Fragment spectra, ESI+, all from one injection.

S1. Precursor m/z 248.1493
99.044 34 [C5H7O2+]
125.096 57
135.081 33
141.055 22
153.091 35
195.102 100 [C11H15O3+]
203.939 48
208.944 44
213.113 25 [C11H17O4+]
226.954 76
Interpretation: Ion C11H22NO5+, likely [M+NH4]+ of C11H18O5; structure open. tR 68 s.

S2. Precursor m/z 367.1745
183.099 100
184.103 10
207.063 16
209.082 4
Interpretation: No annotation. tR 49 s.

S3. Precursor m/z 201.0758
86.060 60
95.049 65 [C6H7O+]
99.044 81 [C5H7O2+]
109.065 42 [C7H9O+]
128.951 50
130.050 39
137.060 69 [C8H9O2+]
141.055 91 [C7H9O3+]
155.070 100 [C8H11O3+]
183.066 44 [C9H11O4+]
Interpretation: The ion is C9H13O5+. tR 32 s.

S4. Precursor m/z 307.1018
69.034 37 [C4H5O+]
85.028 82 [C4H5O2+]
97.028 72 [C5H5O2+]
99.044 30 [C5H7O2+]
103.039 64 [C4H7O3+]
109.029 26 [C6H5O2+]
115.039 20 [C5H7O3+]
127.039 100 [C6H7O3+]
145.050 25 [C6H9O4+]
244.118 24
Interpretation: The ion is C12H19O9+. tR 22 s.
Candidates, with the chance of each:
- CC(O)(CC(=O)O)CC(=O)OCC1OC(O)C(O)C(O)C1O as [M+H-H2O]+, p=30%
- OCC1=CC(O)C(O)C(OC2C(CO)OC(O)C(O)C2O)O1 as [M+H-H2O]+, p=4%
- CC(=O)OCC1OC(OC2COC(=O)C2)C(O)C(O)C1O as [M+H]+ (in silico), p=4%
- not listed, p=62%

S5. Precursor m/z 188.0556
56.050 8 [C3H6N+]
84.044 17 [C4H6NO+]
102.055 13 [C4H8NO2+]
114.055 20 [C5H8NO2+]
142.050 100 [C6H8NO3+]
143.053 9
144.102 28
162.055 11
170.045 29 [C7H8NO4+]
170.081 18
Interpretation: The ion is C7H10NO5+. tR 21 s.
Candidates, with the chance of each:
- Macpca, O=C(O)CC(=O)NC1(C(=O)O)CC1 as [M+H]+, p=23%
- CC(O)C(NC(=O)CC(=O)O)C(=O)O as [M+H-H2O]+ (in silico), p=3%
- not listed, p=74%

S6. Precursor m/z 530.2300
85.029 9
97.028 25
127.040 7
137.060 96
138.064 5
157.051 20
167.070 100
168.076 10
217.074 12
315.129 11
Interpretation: Not annotated. tR 40 s.

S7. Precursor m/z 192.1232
97.065 29 [C6H9O+]
107.960 28
111.080 25 [C7H11O+]
115.075 30 [C6H11O2+]
129.018 27
129.055 34 [C6H9O3+]
135.044 12
139.076 78 [C8H11O2+]
157.086 100 [C8H13O3+]
175.097 15 [C8H15O4+]
Interpretation: Ion C8H18NO4+, likely [M+NH4]+ of C8H14O4; structure open. tR 28 s.

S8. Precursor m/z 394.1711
85.028 9 [C4H5O2+]
109.066 6 [C7H9O+]
133.030 6
137.060 28 [C8H9O2+]
165.055 40 [C9H9O3+]
166.074 8
197.081 100 [C10H13O4+]
198.085 12
216.088 7 [C9H14NO5+]
275.992 7
Interpretation: Ion C16H28NO10+, likely [M+NH4]+ of C16H24O10; structure open. tR 23 s.
Candidates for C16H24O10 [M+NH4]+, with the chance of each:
- Guaiacylglycerol 2-glucoside, COc1cc(C(O)C(CO)OC2OC(CO)C(O)C(O)C2O)ccc1O, p=6%
- COc1cc(C(O)C(O)CO)ccc1OC1OC(CO)C(O)C(O)C1O, p=6%
- not listed, p=88%

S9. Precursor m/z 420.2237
99.045 30 [C5H7O2+]
109.066 22 [C7H9O+]
123.082 40
135.082 25
147.082 25
163.114 35
165.091 61 [C10H13O2+]
193.125 28
205.126 34
223.133 100 [C13H19O3+]
Interpretation: Ion C19H34NO9+, likely [M+NH4]+ of C19H30O9; structure open. tR 35 s.

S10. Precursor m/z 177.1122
55.935 13
88.968 12
97.065 100 [C6H9O+]
123.081 10
128.951 43
135.945 18
141.091 73 [C8H13O2+]
146.961 37
153.956 15
172.953 10
Interpretation: Ion C8H17O4+, likely [M+H]+ of C8H16O4; structure open. tR 35 s.
Candidates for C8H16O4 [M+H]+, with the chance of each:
- CC(O)C1(O)CCC(O)OC1C (in silico), p=18%
- 2,3-Dihydropyrenophorolic acid, CC(O)CCC(O)CCC(=O)O, p=4%
- not listed, p=78%

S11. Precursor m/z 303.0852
123.044 11 [C7H7O2+]
137.060 100 [C8H9O2+]
138.063 11
139.040 6
147.046 4
151.039 22 [C8H7O3+]
251.096 6
263.905 18
269.106 5
303.085 9 [C16H15O6+ (precursor)]
Interpretation: Ion C16H15O6+, likely [M+H]+ of C16H14O6; structure open. tR 43 s.

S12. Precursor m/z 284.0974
85.028 2
106.029 2
124.039 24 [C6H6NO2+]
152.057 100 [C5H6N5O+]
153.041 3
153.060 6
164.070 4
267.098 3
Interpretation: Ion C10H14N5O5+, likely [M+H]+ of C10H13N5O5; structure open. tR 21 s.
Candidates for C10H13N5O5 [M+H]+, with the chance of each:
- Crotonoside, Nc1nc(O)nc2c1ncn2C1OC(CO)C(O)C1O, p=10%
- Guanosine, Nc1nc2c(ncn2C2OC(CO)C(O)C2O)c(=O)[nH]1, p=5%
- not listed, p=85%

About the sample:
Source: Homo sapiens
Instrument: Q Exactive
Preparation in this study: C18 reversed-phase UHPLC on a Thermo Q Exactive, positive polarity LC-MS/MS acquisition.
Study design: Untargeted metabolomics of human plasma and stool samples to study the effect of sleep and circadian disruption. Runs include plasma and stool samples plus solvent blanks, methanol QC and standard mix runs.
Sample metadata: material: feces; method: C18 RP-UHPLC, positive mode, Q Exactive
Dataset: ONR HumanStudy
